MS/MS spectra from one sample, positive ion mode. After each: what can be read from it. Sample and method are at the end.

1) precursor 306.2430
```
mz[306.242]=100 C19H32NO2+ precursor
mz[91.055]=48 C7H7+
mz[214.180]=27 C12H24NO2+ (C7H8 lost)
mz[215.183]=4
mz[92.058]=4
```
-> C19H32NO2+; most likely C19H32NO2 as [M]+. No structure assigned. Class: Benzene and substituted derivatives. Confidence 0.97. It comes off at 224 s.
Candidates for C19H32NO2 [M]+, with the chance of each: C[N+](C)(CCCCCCCCCC(=O)O)Cc1ccccc1 (in silico) 0.21 | other 0.79

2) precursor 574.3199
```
mz[170.117]=100 C9H16NO2+
mz[227.127]=67 C12H19O4+
mz[156.102]=53 C8H14NO2+
mz[213.112]=48 C11H17O4+
mz[125.096]=41 C8H13O+
mz[139.075]=37 C8H11O2+
mz[174.112]=31 C8H16NO3+
mz[189.112]=28 C9H17O4+
mz[386.216]=28 C19H32NO7+
mz[83.086]=24 C6H11+
mz[89.060]=23 C4H9O2+
mz[400.232]=23 C20H34NO7+
mz[97.102]=21 C7H13+
mz[111.081]=20 C7H11O+
mz[175.099]=19 C11H13NO+•
mz[153.091]=18 C9H13O2+
mz[107.086]=18 C8H11+
mz[199.096]=17 C10H15O4+
mz[538.301]=15 C28H44NO9+ (2 H2O lost)
mz[135.080]=15 C9H11O+
mz[133.086]=14
mz[171.121]=12
mz[414.249]=12 C21H36NO7+
mz[157.086]=12 C8H13O3+
mz[142.086]=11 C7H12NO2+
mz[401.232]=11
mz[143.072]=11 C10H9N+•
mz[125.060]=11 C7H9O2+
```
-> C28H48NO11+; most likely C28H47NO11 as [M+H]+. No structure assigned. Class: Glycerolipids. Confidence 0.90. It comes off at 255 s.

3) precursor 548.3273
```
mz[89.060]=100 C4H9O2+
mz[133.086]=72
mz[177.112]=22 C8H17O4+
mz[205.107]=12 C9H17O5+
mz[87.045]=10 C4H7O2+
mz[503.306]=6 C22H47O12+ (CH3NO lost)
mz[90.063]=5
mz[117.055]=5 C5H9O3+
mz[134.089]=5
mz[531.300]=5 C23H47O13+ (NH3 lost)
mz[131.070]=4
mz[221.138]=4
mz[161.081]=3
mz[249.133]=3
mz[175.096]=2
mz[178.115]=2
mz[103.039]=2
mz[103.076]=2
mz[107.070]=2
mz[283.175]=2
mz[117.091]=2
```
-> C23H50NO13+; most likely C23H46O13 as [M+NH4]+. No structure assigned. Class: Carboxylic acids and derivatives. Confidence 0.99. It comes off at 158 s.
Candidates for C23H46O13 [M+NH4]+, with the chance of each: O=C(O)CCOCCOCCOCCOCCOCCOCCOCCOCCOCCOCCO 0.20 | COC(=O)COCCOCCOCCOCCOCCOCCOCCOCCOCCOCCO 0.12 | O=COCCOCCOCCOCCOCCOCCOCCOCCOCCOCCOCCO (in silico) 0.11 | other 0.57

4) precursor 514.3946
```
mz[89.060]=100 C4H9O2+
mz[133.086]=79
mz[97.102]=40 C7H13+
mz[177.112]=24 C8H17O4+
mz[83.086]=23 C6H11+
mz[85.029]=20 C4H5O2+
mz[479.358]=17 C25H51O8+ (H2O + NH3 lost)
mz[99.044]=15 C5H7O2+
mz[327.201]=15 C14H31O8+
mz[87.045]=14 C4H7O2+
mz[145.049]=13 C6H9O4+
mz[125.096]=13 C8H13O+
mz[95.086]=12 C7H11+
mz[81.070]=12 C6H9+
mz[109.101]=10 C8H13+
mz[111.117]=9 C8H15+
mz[497.376]=8
mz[107.086]=8 C8H11+
mz[111.044]=7 C6H7O2+
mz[93.070]=7 C7H9+
mz[447.345]=7
mz[123.080]=6 C8H11O+
mz[127.040]=6
mz[121.101]=6 C9H13+
mz[147.118]=6
mz[153.091]=6 C9H13O2+
mz[183.101]=6 C10H15O3+
mz[134.089]=5
```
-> C25H56NO9+; most likely C25H52O9 as [M+NH4]+. No structure assigned. Confidence 0.92. It comes off at 252 s.
Candidates for C25H52O9 [M+NH4]+, with the chance of each: CCCCCCCCCC(O)COCCOCCOCCOCCOCCOCCOCCO 0.19 | OCCCCCCCCCCCOCCOCCOCCOCCOCCOCCOCCO (in silico) 0.15 | other 0.66

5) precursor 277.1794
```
mz[107.086]=100 C8H11+
mz[79.055]=77 C6H7+
mz[259.169]=73 C17H23O2+ (H2O lost)
mz[135.080]=72 C9H11O+
mz[121.101]=63 C9H13+
mz[93.070]=61 C7H9+
mz[95.086]=61 C7H11+
mz[81.070]=47 C6H9+
mz[91.055]=41 C7H7+
mz[135.117]=38 C10H15+
mz[213.163]=36
mz[133.101]=36
mz[105.070]=34 C8H9+
mz[241.158]=32 C17H21O+ (2 H2O lost)
mz[119.086]=29 C9H11+
mz[149.023]=28
mz[161.096]=28 C11H13O+
mz[131.086]=27 C10H11+
mz[145.101]=27 C11H13+
mz[149.096]=25 C10H13O+
mz[109.101]=23 C8H13+
mz[231.174]=22 C16H23O+ (CH2O2 lost)
mz[260.177]=20 C17H24O2+•
mz[147.118]=18
mz[99.081]=18
mz[123.081]=17 C8H11O+
mz[117.070]=16 C9H9+
mz[109.065]=16 C7H9O+
```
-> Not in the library, but it fragments like 8-[3-oxo-2-[(E)-pent-2-enyl]cyclopenten-1-yl]octanoic acid (CCC=CCC1=C(CCCCCCCC(=O)O)CCC1=O) offset by -16.0313 = -CH4. (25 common, 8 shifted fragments) Likely C17H24O3, observed as [M+H]+. The scaffold is a hypothesis. It comes off at 254 s.

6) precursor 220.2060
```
mz[220.206]=100 C15H26N+ precursor
mz[91.055]=54 C7H7+
mz[128.143]=24 C8H18N+ (C7H8 lost)
mz[92.058]=4
mz[129.147]=2
mz[161.096]=2
mz[107.086]=1
mz[161.132]=1
mz[161.060]=1
mz[95.086]=1
mz[105.070]=1
```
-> Ion formula C15H26N+; adduct and structure open. Class: Benzene and substituted derivatives. Confidence 1.00. It comes off at 233 s.
Candidates for C15H26N [M]+, with the chance of each: Benzylhexyldimethylammonium, CCCCCC[N+](C)(C)Cc1ccccc1 0.30 | benzyl-butyl-methyl-propylazanium, CCCC[N+](C)(CCC)Cc1ccccc1 0.07 | benzyl-ethyl-dipropylazanium, CCC[N+](CC)(CCC)Cc1ccccc1 0.04 | other 0.59

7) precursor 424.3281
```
mz[89.060]=100 C4H9O2+
mz[133.086]=71
mz[95.086]=53 C7H11+
mz[239.148]=47 C10H23O6+
mz[151.148]=27 C11H19+
mz[101.060]=24 C5H9O2+
mz[81.070]=23 C6H9+
mz[169.159]=22 C11H21O+
mz[83.086]=21 C6H11+
mz[407.299]=20 C21H43O7+ (NH3 lost)
mz[109.101]=19 C8H13+
mz[97.102]=16 C7H13+
mz[177.112]=16 C8H17O4+
mz[99.044]=11 C5H7O2+
mz[125.096]=9 C8H13O+
mz[107.086]=9 C8H11+
mz[95.050]=8 C6H7O+
mz[209.116]=8 C12H17O3+
mz[109.065]=7 C7H9O+
mz[93.070]=7 C7H9+
mz[408.302]=7
mz[121.101]=7 C9H13+
mz[117.091]=6 C6H13O2+
mz[135.117]=6 C10H15+
mz[87.044]=6 C4H7O2+
mz[163.111]=6 C11H15O+
mz[195.125]=6
mz[391.303]=6
```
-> C21H46NO7+; most likely C21H42O7 as [M+NH4]+. No structure assigned. Confidence 0.96. It comes off at 253 s.

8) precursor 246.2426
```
mz[246.242]=100 C14H32NO2+ precursor
mz[97.101]=13 C7H13+
mz[83.086]=10 C6H11+
mz[228.232]=8 C14H30NO+ (H2O lost)
mz[111.117]=7 C8H15+
mz[124.087]=3
mz[85.102]=2 C6H13+
mz[229.235]=1
mz[81.070]=1 C6H9+
mz[98.105]=1
mz[185.190]=1 C12H25O+ (C2H7NO lost)
mz[95.086]=1 C7H11+
mz[183.174]=1 C12H23O+ (C2H9NO lost)
mz[109.101]=1 C8H13+
mz[125.132]=1 C9H17+
mz[84.081]=1 C5H10N+
mz[123.117]=1 C9H15+
mz[112.120]=1
mz[84.089]=1
mz[186.184]=1
```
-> Ion formula C14H32NO2+; adduct and structure open. Confidence 1.00. It comes off at 245 s.

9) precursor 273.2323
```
mz[273.232]=100 C18H29N2+ precursor
mz[91.055]=51 C7H7+
mz[181.170]=29 C11H21N2+ (C7H8 lost)
mz[92.058]=5
mz[182.173]=4
mz[215.143]=2
mz[145.101]=2
mz[95.086]=1
mz[81.070]=1
mz[93.070]=1
mz[135.080]=1
mz[173.132]=1
mz[229.118]=1
mz[107.086]=1
mz[121.101]=1
```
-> Ion formula C18H29N2+; adduct and structure open. Confidence 0.97. It comes off at 192 s.

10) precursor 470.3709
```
mz[89.060]=100 C4H9O2+
mz[133.086]=61
mz[97.102]=43 C7H13+
mz[83.086]=26 C6H11+
mz[371.217]=24
mz[283.176]=21 C12H27O7+
mz[435.331]=20 C23H47O7+ (H2O + NH3 lost)
mz[199.133]=19 C11H19O3+
mz[125.096]=19 C8H13O+
mz[177.112]=18 C8H17O4+
mz[202.107]=18 C9H16NO4+
mz[227.127]=17 C12H19O4+
mz[81.070]=16 C6H9+
mz[95.086]=15 C7H11+
mz[453.343]=14 C23H49O8+ (NH3 lost)
mz[107.086]=13 C8H11+
mz[123.117]=11 C9H15+
mz[109.101]=11 C8H13+
mz[87.044]=10 C4H7O2+
mz[324.217]=9
mz[99.044]=9 C5H7O2+
mz[436.333]=9
mz[181.122]=8 C11H17O2+
mz[111.044]=8 C6H7O2+
mz[163.112]=8 C11H15O+
mz[111.117]=8 C8H15+
mz[121.101]=8 C9H13+
mz[91.055]=7 C7H7+
```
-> C23H52NO8+; most likely C23H48O8 as [M+NH4]+. No structure assigned. Confidence 0.91. It comes off at 250 s.
Candidates for C23H48O8 [M+NH4]+, with the chance of each: CCCCCCCCCC(O)COCCOCCOCCOCCOCCOCCO 0.26 | OCCCCCCCCCCCOCCOCCOCCOCCOCCOCCO (in silico) 0.09 | other 0.65

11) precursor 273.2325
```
mz[273.232]=100 C18H29N2+ precursor
mz[91.055]=51 C7H7+
mz[181.170]=32 C11H21N2+ (C7H8 lost)
mz[92.058]=4
mz[182.173]=4
mz[156.174]=1
```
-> Ion formula C18H29N2+; adduct and structure open. Confidence 0.97. It comes off at 224 s.

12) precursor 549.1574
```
mz[549.156]=100 C24H30NaO13+ precursor
mz[89.060]=27 C4H9O2+
mz[133.086]=15
mz[181.049]=6 C9H9O4+
mz[87.045]=6 C4H7O2+
mz[516.283]=5
mz[177.112]=4 C8H17O4+
mz[220.034]=3 C9H9NaO5+•
mz[101.060]=3 C5H9O2+
mz[516.785]=2
mz[145.086]=2 C7H13O3+
mz[131.070]=2 C6H11O3+
mz[207.063]=2 C9H12NaO4+
mz[365.085]=2
mz[90.064]=1
mz[207.139]=1 C13H19O2+
mz[134.091]=1
mz[221.044]=1 C11H9O5+
mz[99.046]=1
mz[534.146]=1
mz[107.072]=1
mz[189.130]=1
mz[103.040]=1
mz[447.356]=1
mz[525.288]=1
mz[86.098]=1
mz[182.055]=1
mz[192.041]=1
```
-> C24H30NaO13+; most likely C24H30O13 as [M+Na]+. No structure assigned. Class: Tannins. Confidence 0.97. It comes off at 176 s.

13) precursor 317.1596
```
mz[189.112]=100 C9H17O4+
mz[125.096]=87 C8H13O+
mz[111.044]=72 C6H7O2+
mz[97.102]=65 C7H13+
mz[299.148]=57 C15H23O6+ (H2O lost)
mz[129.055]=28 C6H9O3+
mz[83.050]=25 C5H7O+
mz[171.101]=23 C9H15O3+
mz[107.086]=21 C8H11+
mz[83.086]=17 C6H11+
mz[190.116]=14
mz[109.101]=13 C8H13+
mz[85.029]=12 C4H5O2+
mz[153.093]=12
mz[300.151]=12
mz[135.080]=11 C9H11O+
mz[81.070]=10 C6H9+
mz[93.070]=10 C7H9+
mz[99.045]=9
mz[126.100]=9
mz[79.055]=8 C6H7+
mz[97.065]=8 C6H9O+
mz[173.119]=7
mz[91.056]=7
mz[95.087]=7
mz[86.097]=6
mz[111.082]=6
mz[109.065]=6 C7H9O+
```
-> C15H25O7+; most likely C15H24O7 as [M+H]+. No structure assigned. Confidence 0.75. It comes off at 185 s.

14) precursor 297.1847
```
mz[297.185]=100 C20H25O2+ precursor
mz[145.101]=44 C11H13+
mz[251.179]=22 C19H23+ (CH2O2 lost)
mz[282.161]=16 C19H22O2+•
mz[236.155]=15 C18H20+•
mz[195.117]=13 C15H15+
mz[107.086]=11 C8H11+
mz[95.086]=9 C7H11+
mz[159.079]=9
mz[93.070]=9 C7H9+
mz[81.070]=7 C6H9+
mz[237.162]=7
mz[254.211]=7
mz[146.104]=6
mz[209.133]=6 C16H17+ (C4H8O2 lost)
mz[131.086]=6 C10H11+
mz[157.101]=6 C12H13+
mz[119.086]=5 C9H11+
mz[125.096]=5 C8H13O+
mz[252.187]=5 C19H24+•
mz[109.101]=5 C8H13+
mz[85.076]=5
mz[91.055]=5 C7H7+
mz[133.101]=5
mz[121.101]=5 C9H13+
mz[109.065]=4 C7H9O+
mz[283.164]=3
mz[263.164]=3
```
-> Ion formula C20H25O2+; adduct and structure open. Class: Prenol lipids. Confidence 1.00. It comes off at 240 s.

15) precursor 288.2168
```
mz[288.217]=100 C15H30NO4+ precursor
mz[199.133]=45 C11H19O3+ (C4H11NO lost)
mz[270.206]=29 C15H28NO3+ (H2O lost)
mz[104.071]=15 C4H10NO2+
mz[200.136]=7
mz[271.214]=6
mz[109.103]=6
mz[170.156]=6
mz[121.066]=5
mz[125.096]=5 C8H13O+
mz[217.122]=5
mz[81.070]=5 C6H9+
mz[85.040]=5
mz[207.141]=4
mz[107.086]=4 C8H11+
mz[225.152]=4
mz[84.046]=4
mz[95.086]=4 C7H11+
mz[147.117]=4 C11H15+
mz[235.136]=4
mz[97.102]=4 C7H13+
mz[91.056]=4
mz[83.086]=4 C6H11+
mz[93.071]=3
mz[86.097]=3 C5H12N+
mz[119.086]=3 C9H11+
mz[97.066]=3
mz[193.122]=3 C12H17O2+ (C3H13NO2 lost)
```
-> Ion formula C15H30NO4+; adduct and structure open. Confidence 0.96. It comes off at 166 s.

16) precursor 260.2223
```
mz[242.211]=100 C14H28NO2+ (H2O lost)
mz[260.222]=81 C14H30NO3+ precursor
mz[243.214]=19
mz[113.096]=8 C7H13O+
mz[181.158]=8 C12H21O+ (C2H9NO2 lost)
mz[85.102]=5 C6H13+
mz[95.086]=5 C7H11+
mz[81.070]=3
mz[85.065]=3
mz[199.168]=3
mz[93.070]=3
mz[91.055]=2
mz[107.086]=2
mz[121.101]=2
```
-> Ion formula C14H30NO3+; adduct and structure open. Confidence 0.99. It comes off at 215 s.

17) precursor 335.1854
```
mz[289.179]=100 C18H25O3+ (CH2O2 lost)
mz[243.174]=79 C17H23O+ (C2H4O4 lost)
mz[335.188]=30 C19H27O5+ precursor
mz[290.183]=26
mz[225.164]=19 C17H21+
mz[127.075]=18 C7H11O2+
mz[244.178]=15
mz[95.086]=13 C7H11+
mz[271.174]=12
mz[99.081]=9 C6H11O+
mz[215.179]=9 C16H23+
mz[81.070]=8 C6H9+
mz[93.070]=7 C7H9+
mz[119.086]=7 C9H11+
mz[107.086]=7 C8H11+
mz[145.101]=7 C11H13+
mz[99.044]=6 C5H7O2+
mz[91.055]=6 C7H7+
mz[135.080]=6 C9H11O+
mz[121.101]=6 C9H13+
mz[147.117]=6 C11H15+
mz[159.117]=5 C12H15+
mz[109.101]=5 C8H13+
mz[105.070]=5 C8H9+
mz[123.082]=5
mz[133.103]=5
mz[226.167]=5
mz[149.096]=5 C10H13O+
```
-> Ion formula C19H27O5+; adduct and structure open. Confidence 1.00. It comes off at 235 s.

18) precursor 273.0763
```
mz[273.075]=100 C15H13O5+ precursor
mz[153.018]=92 C7H5O4+
mz[147.044]=57 C9H7O2+
mz[226.180]=26
mz[91.055]=13 C7H7+
mz[125.096]=12
mz[154.122]=12
mz[254.175]=12
mz[97.102]=10
mz[154.021]=9
mz[107.049]=9 C7H7O+
mz[100.076]=8
mz[227.183]=7
mz[148.047]=7
mz[81.070]=6
mz[109.101]=6
mz[107.086]=6
mz[137.096]=6
mz[119.049]=6 C8H7O+
mz[95.086]=5
mz[189.112]=5
mz[123.044]=4 C7H7O2+
mz[181.170]=4
mz[171.029]=4 C7H7O5+
mz[217.143]=4
mz[83.086]=4
mz[255.179]=4
mz[93.070]=4
```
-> C15H13O5+; most likely C15H12O5 as [M+H]+. No structure assigned. Confidence 0.98. It comes off at 220 s.
Candidates for C15H12O5 [M+H]+, with the chance of each: naringenin, O=C1CC(c2ccc(O)cc2)Oc2cc(O)cc(O)c21 0.14 | Naringenin chalcone, O=C(C=Cc1ccc(O)cc1)c1c(O)cc(O)cc1O 0.06 | other 0.80

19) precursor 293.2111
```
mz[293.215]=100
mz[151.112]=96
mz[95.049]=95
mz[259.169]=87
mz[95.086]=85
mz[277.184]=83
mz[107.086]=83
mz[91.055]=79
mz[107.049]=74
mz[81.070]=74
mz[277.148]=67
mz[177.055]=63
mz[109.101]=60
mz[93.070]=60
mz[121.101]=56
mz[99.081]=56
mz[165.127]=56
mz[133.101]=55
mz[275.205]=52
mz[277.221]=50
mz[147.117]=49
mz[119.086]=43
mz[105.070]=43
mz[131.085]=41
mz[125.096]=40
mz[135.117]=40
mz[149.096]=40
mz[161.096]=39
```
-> Unknown. It comes off at 251 s.

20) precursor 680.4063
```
mz[89.060]=100 C4H9O2+
mz[133.086]=66
mz[177.112]=19 C8H17O4+
mz[87.045]=18 C4H7O2+
mz[205.107]=13 C9H17O5+
mz[131.072]=6
mz[90.063]=6
mz[117.055]=5 C5H9O3+
mz[134.091]=5
mz[175.096]=4 C8H15O4+
mz[117.091]=4
mz[221.138]=3
mz[161.081]=3
mz[103.077]=2
mz[107.072]=2
mz[447.354]=2
```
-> C29H62NO16+; most likely C29H58O16 as [M+NH4]+. No structure assigned. Class: Carboxylic acids and derivatives. Confidence 0.84. It comes off at 171 s.
Candidates for C29H58O16 [M+NH4]+, with the chance of each: O=C(O)CCOCCOCCOCCOCCOCCOCCOCCOCCOCCOCCOCCOCCOCCO 0.21 | COC(=O)COCCOCCOCCOCCOCCOCCOCCOCCOCCOCCOCCOCCOCCO 0.11 | O=COCCOCCOCCOCCOCCOCCOCCOCCOCCOCCOCCOCCOCCOCCO (in silico) 0.04 | other 0.64

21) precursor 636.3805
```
mz[89.060]=100 C4H9O2+
mz[133.086]=71
mz[177.112]=21 C8H17O4+
mz[87.045]=15 C4H7O2+
mz[205.107]=15 C9H17O5+
mz[117.055]=6 C5H9O3+
mz[90.063]=6
mz[134.089]=5
mz[131.070]=5
mz[117.091]=4 C6H13O2+
mz[161.081]=4 C7H13O4+
mz[175.096]=4
mz[636.383]=4 C27H58NO15+ precursor
mz[619.355]=3
mz[221.138]=3 C10H21O5+
mz[249.133]=3 C11H21O6+
mz[447.346]=3
mz[591.357]=3
mz[103.039]=2
```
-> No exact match. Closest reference: HO-PEG13-OH, OCCOCCOCCOCCOCCOCCOCCOCCOCCOCCOCCOCCOCCO ([M+NH4]+ 608.3852), shifted by +27.9949 (+CO). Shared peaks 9, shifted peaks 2. That gives C27H54O15 ([M+NH4]+). The formula is firmer than the structure. It comes off at 166 s.

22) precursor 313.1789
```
mz[313.179]=100 C20H25O3+ precursor
mz[159.080]=67 C11H11O+
mz[185.096]=32 C13H13O+
mz[254.211]=13
mz[267.174]=9 C19H23O+ (CH2O2 lost)
mz[160.084]=9
mz[157.101]=7 C12H13+
mz[149.060]=6 C9H9O2+
mz[186.099]=6
mz[252.150]=5
mz[211.111]=4 C15H15O+
mz[95.086]=4 C7H11+
mz[145.065]=4 C10H9O+
mz[197.096]=3 C14H13O+
mz[107.086]=3 C8H11+
mz[81.070]=3 C6H9+
mz[268.177]=2
mz[91.055]=2
mz[269.187]=2
mz[131.085]=2
mz[282.242]=2
mz[183.116]=2
mz[93.070]=2
mz[171.117]=2
mz[145.101]=2
mz[109.101]=2
mz[169.101]=2
mz[149.096]=2
```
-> Ion formula C20H25O3+; adduct and structure open. Class: Prenol lipids. Confidence 1.00. It comes off at 242 s.

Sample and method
Source given for the study: environmental samples
MS platform: Q Exactive
Study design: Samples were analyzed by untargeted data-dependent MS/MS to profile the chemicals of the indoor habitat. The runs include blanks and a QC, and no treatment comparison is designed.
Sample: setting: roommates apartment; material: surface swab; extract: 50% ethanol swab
Data set: MS Human Habitat Group 4
